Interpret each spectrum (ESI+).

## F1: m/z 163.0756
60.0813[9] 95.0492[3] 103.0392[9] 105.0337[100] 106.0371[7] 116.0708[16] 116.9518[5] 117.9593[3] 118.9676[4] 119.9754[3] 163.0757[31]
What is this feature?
Composition C10H11O2+; not identified further. Possibly formed in the source. RT 141 s.
Fragment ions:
  105.0337 = C7H5O+ (loss of C3H6O)
  163.0757 = C10H11O2+ precursor

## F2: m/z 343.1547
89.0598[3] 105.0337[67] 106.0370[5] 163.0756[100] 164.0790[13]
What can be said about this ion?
Composition C20H23O5+; not identified further. Likely class: Benzene and substituted derivatives. RT 142 s.
Fragment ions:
  105.0337 = C7H5O+
  163.0756 = C10H11O2+

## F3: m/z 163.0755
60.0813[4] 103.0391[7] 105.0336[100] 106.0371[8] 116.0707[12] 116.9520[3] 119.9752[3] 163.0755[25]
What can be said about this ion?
Composition C10H11O2+; not identified further. Possibly formed in the source. RT 152 s.
Fragment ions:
  105.0336 = C7H5O+ (loss of C3H6O)
  163.0755 = C10H11O2+ precursor

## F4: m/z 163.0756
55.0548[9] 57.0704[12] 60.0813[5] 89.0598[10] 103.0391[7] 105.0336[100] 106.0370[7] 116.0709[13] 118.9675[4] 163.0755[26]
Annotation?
Composition C10H11O2+; not identified further. Possibly formed in the source. RT 171 s.
Fragment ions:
  55.0548 = C4H7+
  105.0336 = C7H5O+ (loss of C3H6O)
  163.0755 = C10H11O2+ precursor

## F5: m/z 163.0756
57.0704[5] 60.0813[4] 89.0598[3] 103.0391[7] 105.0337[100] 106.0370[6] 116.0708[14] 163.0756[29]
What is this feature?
Composition C10H11O2+; not identified further. Possibly formed in the source. RT 203 s.
Fragment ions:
  105.0337 = C7H5O+ (loss of C3H6O)
  163.0756 = C10H11O2+ precursor

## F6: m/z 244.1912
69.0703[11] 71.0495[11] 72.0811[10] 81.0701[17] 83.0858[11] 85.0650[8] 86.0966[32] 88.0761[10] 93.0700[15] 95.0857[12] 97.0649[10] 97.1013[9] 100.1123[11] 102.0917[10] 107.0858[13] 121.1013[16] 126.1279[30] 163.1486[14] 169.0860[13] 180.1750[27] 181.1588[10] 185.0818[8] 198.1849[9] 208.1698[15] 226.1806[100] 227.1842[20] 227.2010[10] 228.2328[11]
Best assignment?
Composition C13H26NO3+; not identified further. RT 208 s.
Fragment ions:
  69.0703 = C5H9+
  71.0495 = C4H7O+
  72.0811 = C4H10N+
  81.0701 = C6H9+
  83.0858 = C6H11+
  85.0650 = C5H9O+
  86.0966 = C5H12N+
  88.0761 = C4H10NO+
  93.0700 = C7H9+
  95.0857 = C7H11+
  97.0649 = C6H9O+
  97.1013 = C7H13+
  100.1123 = C6H14N+
  102.0917 = C5H12NO+
  107.0858 = C8H11+
  121.1013 = C9H13+
  126.1279 = C8H16N+
  163.1486 = C12H19+ (loss of CH7NO3)
  180.1750 = C12H22N+ (loss of CH2O2 + H2O)
  181.1588 = C12H21O+ (loss of CH5NO2)
  198.1849 = C12H24NO+ (loss of CH2O2)
  208.1698 = C13H22NO+ (loss of 2 H2O)
  226.1806 = C13H24NO2+ (loss of H2O)

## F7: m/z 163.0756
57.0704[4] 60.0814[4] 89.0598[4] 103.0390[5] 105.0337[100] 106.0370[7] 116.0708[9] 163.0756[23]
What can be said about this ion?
Composition C10H11O2+; not identified further. Possibly formed in the source. RT 214 s.
Fragment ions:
  105.0337 = C7H5O+ (loss of C3H6O)
  163.0756 = C10H11O2+ precursor

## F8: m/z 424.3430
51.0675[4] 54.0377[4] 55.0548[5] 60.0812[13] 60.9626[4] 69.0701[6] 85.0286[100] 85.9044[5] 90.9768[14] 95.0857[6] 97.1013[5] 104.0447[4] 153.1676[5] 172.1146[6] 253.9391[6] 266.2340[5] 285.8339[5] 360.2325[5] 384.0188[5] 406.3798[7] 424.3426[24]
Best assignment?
Composition C25H46NO4+; not identified further. Likely class: Fatty Acyls. RT 224 s.
Fragment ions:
  55.0548 = C4H7+
  60.0812 = C3H10N+
  69.0701 = C5H9+
  85.0286 = C4H5O2+
  95.0857 = C7H11+
  97.1013 = C7H13+
  424.3426 = C25H46NO4+ precursor

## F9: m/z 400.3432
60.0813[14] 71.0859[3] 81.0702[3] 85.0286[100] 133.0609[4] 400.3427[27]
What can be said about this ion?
Composition C23H46NO4+; not identified further. Likely class: Fatty Acyls. RT 225 s.
Fragment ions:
  60.0813 = C3H10N+
  85.0286 = C4H5O2+
  400.3427 = C23H46NO4+ precursor

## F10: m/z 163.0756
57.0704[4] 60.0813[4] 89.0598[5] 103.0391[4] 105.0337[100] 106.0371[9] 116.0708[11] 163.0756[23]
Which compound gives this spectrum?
Composition C10H11O2+; not identified further. Possibly formed in the source. RT 234 s.
Fragment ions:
  105.0337 = C7H5O+ (loss of C3H6O)
  163.0756 = C10H11O2+ precursor

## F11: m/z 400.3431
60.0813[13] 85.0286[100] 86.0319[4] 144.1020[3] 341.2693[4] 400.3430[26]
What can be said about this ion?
Composition C23H46NO4+; not identified further. Likely class: Fatty Acyls. RT 237 s.
Fragment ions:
  60.0813 = C3H10N+
  85.0286 = C4H5O2+
  400.3430 = C23H46NO4+ precursor

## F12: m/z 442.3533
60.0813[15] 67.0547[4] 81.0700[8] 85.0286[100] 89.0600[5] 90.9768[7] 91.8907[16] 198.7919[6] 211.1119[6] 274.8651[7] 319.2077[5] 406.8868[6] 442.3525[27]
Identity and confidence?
Fragments are those of a acylcarnitine. Mass fits CAR 18:1;O, C25H47NO5, as [M+H]+. RT 244 s.
Fragment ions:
  60.0813 = C3H10N+
  67.0547 = C5H7+
  81.0700 = C6H9+
  85.0286 = C4H5O2+
  211.1119 = C15H15O+
  442.3525 = C25H48NO5+ precursor

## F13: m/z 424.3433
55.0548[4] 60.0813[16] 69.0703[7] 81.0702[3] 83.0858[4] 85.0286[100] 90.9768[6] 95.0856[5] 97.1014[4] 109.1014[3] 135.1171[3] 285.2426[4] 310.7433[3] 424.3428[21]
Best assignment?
Composition C25H46NO4+; not identified further. Likely class: Fatty Acyls. RT 245 s.
Fragment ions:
  60.0813 = C3H10N+
  69.0703 = C5H9+
  83.0858 = C6H11+
  85.0286 = C4H5O2+
  95.0856 = C7H11+
  424.3428 = C25H46NO4+ precursor

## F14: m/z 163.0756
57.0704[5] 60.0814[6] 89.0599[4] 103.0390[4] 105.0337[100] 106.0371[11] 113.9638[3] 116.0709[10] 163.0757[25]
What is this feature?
Composition C10H11O2+; not identified further. Possibly formed in the source. RT 245 s.
Fragment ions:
  105.0337 = C7H5O+ (loss of C3H6O)
  163.0757 = C10H11O2+ precursor

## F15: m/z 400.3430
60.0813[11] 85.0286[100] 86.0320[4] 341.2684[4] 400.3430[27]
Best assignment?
Composition C23H46NO4+; not identified further. Likely class: Fatty Acyls. RT 247 s.
Fragment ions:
  60.0813 = C3H10N+
  85.0286 = C4H5O2+
  400.3430 = C23H46NO4+ precursor

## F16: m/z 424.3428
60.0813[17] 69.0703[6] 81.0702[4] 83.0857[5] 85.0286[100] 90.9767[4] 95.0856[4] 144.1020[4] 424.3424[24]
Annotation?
Composition C25H46NO4+; not identified further. Likely class: Fatty Acyls. RT 256 s.
Fragment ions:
  60.0813 = C3H10N+
  69.0703 = C5H9+
  81.0702 = C6H9+
  83.0857 = C6H11+
  85.0286 = C4H5O2+
  95.0856 = C7H11+
  424.3424 = C25H46NO4+ precursor

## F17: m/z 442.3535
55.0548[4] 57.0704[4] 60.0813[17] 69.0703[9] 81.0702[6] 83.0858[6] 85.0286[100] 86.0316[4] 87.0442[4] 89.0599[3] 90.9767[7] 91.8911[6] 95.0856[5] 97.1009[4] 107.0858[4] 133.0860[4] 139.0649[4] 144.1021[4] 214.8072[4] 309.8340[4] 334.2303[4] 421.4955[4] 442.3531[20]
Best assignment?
Fragments are those of a acylcarnitine. Mass fits CAR 18:1;O, C25H47NO5, as [M+H]+. RT 256 s.
Fragment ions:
  57.0704 = C4H9+
  60.0813 = C3H10N+
  69.0703 = C5H9+
  81.0702 = C6H9+
  83.0858 = C6H11+
  85.0286 = C4H5O2+
  95.0856 = C7H11+
  144.1021 = C7H14NO2+
  442.3531 = C25H48NO5+ precursor

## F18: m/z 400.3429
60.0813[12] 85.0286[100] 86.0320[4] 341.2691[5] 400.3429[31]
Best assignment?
Composition C23H46NO4+; not identified further. Likely class: Fatty Acyls. RT 258 s.
Fragment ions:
  60.0813 = C3H10N+
  85.0286 = C4H5O2+
  341.2691 = C20H37O4+ (loss of C3H9N)
  400.3429 = C23H46NO4+ precursor

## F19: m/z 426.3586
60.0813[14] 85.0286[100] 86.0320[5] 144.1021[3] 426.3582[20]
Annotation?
Composition C25H48NO4+; not identified further. Likely class: Fatty Acyls. RT 266 s.
Fragment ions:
  60.0813 = C3H10N+
  85.0286 = C4H5O2+
  426.3582 = C25H48NO4+ precursor

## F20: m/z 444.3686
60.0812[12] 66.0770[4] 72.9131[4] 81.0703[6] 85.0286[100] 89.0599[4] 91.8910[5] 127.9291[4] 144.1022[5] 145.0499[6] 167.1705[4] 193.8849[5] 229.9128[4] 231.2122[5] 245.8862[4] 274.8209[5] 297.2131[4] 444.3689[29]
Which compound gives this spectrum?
[M+H]+ of CAR 18:0;O, C25H49NO5 (rule-based lipid annotation). RT 267 s.
Fragment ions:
  60.0812 = C3H10N+
  81.0703 = C6H9+
  85.0286 = C4H5O2+
  144.1022 = C7H14NO2+
  145.0499 = C6H9O4+
  444.3689 = C25H50NO5+ precursor

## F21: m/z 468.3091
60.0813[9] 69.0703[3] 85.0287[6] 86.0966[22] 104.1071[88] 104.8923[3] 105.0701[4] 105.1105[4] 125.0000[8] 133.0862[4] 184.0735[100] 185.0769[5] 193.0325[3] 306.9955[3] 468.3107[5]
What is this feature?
[M+H]+ of LPC 14:0, C22H46NO7P (rule-based lipid annotation). RT 268 s.
Fragment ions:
  60.0813 = C3H10N+
  85.0287 = C4H5O2+
  86.0966 = C5H12N+
  104.1071 = C5H14NO+
  105.0701 = C8H9+
  125.0000 = C2H6O4P+
  133.0862 = C6H13O3+
  184.0735 = C5H15NO4P+
  468.3107 = C22H47NO7P+ precursor

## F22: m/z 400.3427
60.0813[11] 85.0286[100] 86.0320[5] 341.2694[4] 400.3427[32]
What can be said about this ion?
Composition C23H46NO4+; not identified further. Likely class: Fatty Acyls. RT 268 s.
Fragment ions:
  60.0813 = C3H10N+
  85.0286 = C4H5O2+
  341.2694 = C20H37O4+ (loss of C3H9N)
  400.3427 = C23H46NO4+ precursor

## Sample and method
Species: Mus musculus
MS platform: Q Exactive
Study design: Pregnant mouse dams were given ampicillin or PBS either before delivery (antepartum) or after birth (postpartum). Fecal and serum samples from dams and infants were profiled by untargeted LC-MS/MS over time to see how maternal antibiotics change the metabolome.
Preparation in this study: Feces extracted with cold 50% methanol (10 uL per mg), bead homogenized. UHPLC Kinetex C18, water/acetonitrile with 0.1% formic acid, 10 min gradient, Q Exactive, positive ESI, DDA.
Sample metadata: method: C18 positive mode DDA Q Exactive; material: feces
Dataset: Maternal Infant Mouse Antibiotics
